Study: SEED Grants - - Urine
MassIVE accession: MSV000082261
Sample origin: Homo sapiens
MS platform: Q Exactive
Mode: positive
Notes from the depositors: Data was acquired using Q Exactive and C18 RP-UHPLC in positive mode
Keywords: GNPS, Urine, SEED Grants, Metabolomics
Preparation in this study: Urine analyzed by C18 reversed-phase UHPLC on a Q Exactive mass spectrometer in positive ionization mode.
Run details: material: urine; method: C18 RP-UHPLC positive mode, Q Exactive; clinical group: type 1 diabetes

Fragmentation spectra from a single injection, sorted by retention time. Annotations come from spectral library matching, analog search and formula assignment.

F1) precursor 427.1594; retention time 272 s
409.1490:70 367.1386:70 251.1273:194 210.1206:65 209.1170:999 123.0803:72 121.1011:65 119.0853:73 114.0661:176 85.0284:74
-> The ion is C20H27O10+.
Fragment ions: 85.0284 C4H5O2+; 119.0853 C9H11+; 121.1011 C9H13+; 123.0803 C8H11O+; 209.1170 C12H17O3+; 251.1273 C14H19O4+; 367.1386 C18H23O8+ (loss of C2H4O2); 409.1490 C20H25O9+ (loss of H2O)

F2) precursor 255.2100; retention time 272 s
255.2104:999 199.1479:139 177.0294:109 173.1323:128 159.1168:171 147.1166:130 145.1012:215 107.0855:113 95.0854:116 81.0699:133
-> The ion is C19H27+. Class: Steroids and steroid derivatives.
Fragment ions: 81.0699 C6H9+; 95.0854 C7H11+; 107.0855 C8H11+; 145.1012 C11H13+; 147.1166 C11H15+; 159.1168 C12H15+ (loss of C7H12); 173.1323 C13H17+ (loss of C6H10); 199.1479 C15H19+ (loss of C4H8); 255.2104 C19H27+ precursor
Structure candidates for C19H30O2 [M+H-2H2O]+, most likely first: CC12C=CCC1C1C(O)CC3CC(O)CCC3(C)C1CC2 (10%); other (90%)

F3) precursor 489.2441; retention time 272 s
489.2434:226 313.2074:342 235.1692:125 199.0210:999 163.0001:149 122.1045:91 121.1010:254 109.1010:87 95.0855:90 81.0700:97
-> Androsterone glucuronide, CC12CCC3C(CCC4CC(OC5OC(C(=O)O)C(O)C(O)C5O)CCC43C)C1CCC2=O or a close isomer (C25H38O8, [M+Na]+).
Fragment ions: 81.0700 C6H9+; 95.0855 C7H11+; 109.1010 C8H13+; 121.1010 C9H13+; 163.0001 C6H4NaO4+; 199.0210 C6H8NaO6+; 235.1692 C15H23O2+; 489.2434 C25H38NaO8+ precursor
Structure candidates for C25H38O8 [M+Na]+, most likely first: Androsterone glucuronide, CC12CCC3C(CCC4CC(OC5OC(C(=O)O)C(O)C(O)C5O)CCC43C)C1CCC2=O (47%); 5alpha-dihydrotestosterone 17-O-(beta-glucuronate), CC12CCC(=O)CC1CCC1C2CCC2(C)C(OC3OC(C(=O)O)C(O)C(O)C3O)CCC12 (5%); other (48%)

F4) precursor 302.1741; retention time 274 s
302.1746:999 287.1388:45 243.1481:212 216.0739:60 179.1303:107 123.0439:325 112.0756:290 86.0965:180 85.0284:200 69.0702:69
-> Ion C18H24NO3+, likely [M+H]+ of C18H23NO3; structure open.
Fragment ions: 69.0702 C5H9+; 85.0284 C4H5O2+; 86.0965 C5H12N+; 112.0756 C6H10NO+; 123.0439 C7H7O2+; 179.1303 C11H17NO+•; 302.1746 C18H24NO3+ precursor
Structure candidates for C18H23NO3 [M+H]+, most likely first: O=C(C=CC=CCCc1ccc(O)c(O)c1)N1CCCCC1 (in silico) (18%); other (82%)

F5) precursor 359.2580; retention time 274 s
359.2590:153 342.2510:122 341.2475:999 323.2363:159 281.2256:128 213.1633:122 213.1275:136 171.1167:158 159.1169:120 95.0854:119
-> The ion is C23H35O3+. Class: Steroids and steroid derivatives.
Fragment ions: 95.0854 C7H11+; 159.1169 C12H15+; 171.1167 C13H15+; 213.1275 C15H17O+; 213.1633 C16H21+; 281.2256 C21H29+ (loss of C2H6O3); 323.2363 C23H31O+ (loss of 2 H2O); 341.2475 C23H33O2+ (loss of H2O); 359.2590 C23H35O3+ precursor

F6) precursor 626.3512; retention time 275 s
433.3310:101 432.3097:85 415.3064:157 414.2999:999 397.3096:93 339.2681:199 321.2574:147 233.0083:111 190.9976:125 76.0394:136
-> Ion C32H52NO11+, likely [M+H]+ of C32H51NO11; structure open. Class: Steroids and steroid derivatives.
Fragment ions: 76.0394 C2H6NO2+; 321.2574 C24H33+; 339.2681 C24H35O+; 397.3096 C27H41O2+; 414.2999 C26H40NO3+; 415.3064 C23H43O6+; 432.3097 C26H42NO4+; 433.3310 C27H45O4+
Structure candidates for C32H51NO11 [M+H]+, most likely first: Glycochenodeoxycholic acid 3-glucuronide, CC(CCC(=O)NCC(=O)O)C1CCC2C3C(O)CC4CC(OC5OC(C(=O)O)C(O)C(O)C5O)CCC4(C)C3CCC12C (17%); CC(CCC(=O)NCC(=O)O)C1CCC2C3CCC4CC(OC5OC(C(=O)O)C(O)C(O)C5O)CCC4(C)C3CC(O)C12C (in silico) (12%); other (71%)

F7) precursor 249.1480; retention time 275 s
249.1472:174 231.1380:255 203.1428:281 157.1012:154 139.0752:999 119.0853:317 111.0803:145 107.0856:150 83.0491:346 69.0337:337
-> The ion is C15H21O3+.
Fragment ions: 69.0337 C4H5O+; 83.0491 C5H7O+; 107.0856 C8H11+; 111.0803 C7H11O+; 119.0853 C9H11+; 139.0752 C8H11O2+; 157.1012 C12H13+ (loss of C3H8O3); 203.1428 C14H19O+ (loss of CH2O2); 231.1380 C15H19O2+ (loss of H2O); 249.1472 C15H21O3+ precursor

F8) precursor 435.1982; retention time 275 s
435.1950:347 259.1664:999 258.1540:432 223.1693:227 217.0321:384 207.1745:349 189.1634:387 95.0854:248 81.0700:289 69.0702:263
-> Ion C21H32NaO8+, likely [M+Na]+ of C21H32O8; structure open.
Fragment ions: 69.0702 C5H9+; 81.0700 C6H9+; 95.0854 C7H11+; 189.1634 C14H21+; 207.1745 C14H23O+; 217.0321 C6H10NaO7+; 223.1693 C14H23O2+; 259.1664 C15H24NaO2+; 435.1950 C21H32NaO8+ precursor

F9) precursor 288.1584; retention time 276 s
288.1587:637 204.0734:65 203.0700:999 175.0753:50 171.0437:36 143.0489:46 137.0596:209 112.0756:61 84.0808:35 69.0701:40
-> The ion is C17H22NO3+. Class: Phenols.
Fragment ions: 69.0701 C5H9+; 112.0756 C6H10NO+; 137.0596 C8H9O2+; 143.0489 C10H7O+; 175.0753 C11H11O2+; 203.0700 C12H11O3+ (loss of C5H11N); 288.1587 C17H22NO3+ precursor

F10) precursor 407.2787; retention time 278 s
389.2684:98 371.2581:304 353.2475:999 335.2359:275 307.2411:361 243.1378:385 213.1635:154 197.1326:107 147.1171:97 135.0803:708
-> Tentative: 3-alpha-7-beta-12-keto (C24H38O5, [M+H]+), CC(CCC(=O)O)C1CCC2C3C(O)CC4CC(O)CCC4(C)C3CC(=O)C12C, or a close isomer. Compound class: Steroids and steroid derivatives.
Fragment ions: 147.1171 C11H15+; 197.1326 C15H17+; 213.1635 C16H21+; 307.2411 C23H31+; 335.2359 C24H31O+ (loss of H8O4); 353.2475 C24H33O2+ (loss of 3 H2O); 371.2581 C24H35O3+ (loss of 2 H2O); 389.2684 C24H37O4+ (loss of H2O)

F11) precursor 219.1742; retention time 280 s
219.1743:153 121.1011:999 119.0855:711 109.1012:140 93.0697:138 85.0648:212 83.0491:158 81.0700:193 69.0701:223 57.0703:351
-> The ion is C15H23O+.
Fragment ions: 57.0703 C4H9+; 69.0701 C5H9+; 81.0700 C6H9+; 83.0491 C5H7O+; 85.0648 C5H9O+; 93.0697 C7H9+; 109.1012 C8H13+; 119.0855 C9H11+; 121.1011 C9H13+ (loss of C6H10O); 219.1743 C15H23O+ precursor

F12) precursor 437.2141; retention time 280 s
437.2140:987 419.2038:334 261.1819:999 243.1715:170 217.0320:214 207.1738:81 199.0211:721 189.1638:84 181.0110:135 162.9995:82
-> Ion C21H34NaO8+, likely [M+Na]+ of C21H34O8; structure open.
Fragment ions: 162.9995 C6H4NaO4+; 181.0110 C6H6NaO5+; 189.1638 C14H21+; 199.0211 C6H8NaO6+; 207.1738 C14H23O+; 217.0320 C6H10NaO7+; 243.1715 C15H24NaO+; 261.1819 C15H26NaO2+; 419.2038 C21H32NaO7+ (loss of H2O); 437.2140 C21H34NaO8+ precursor
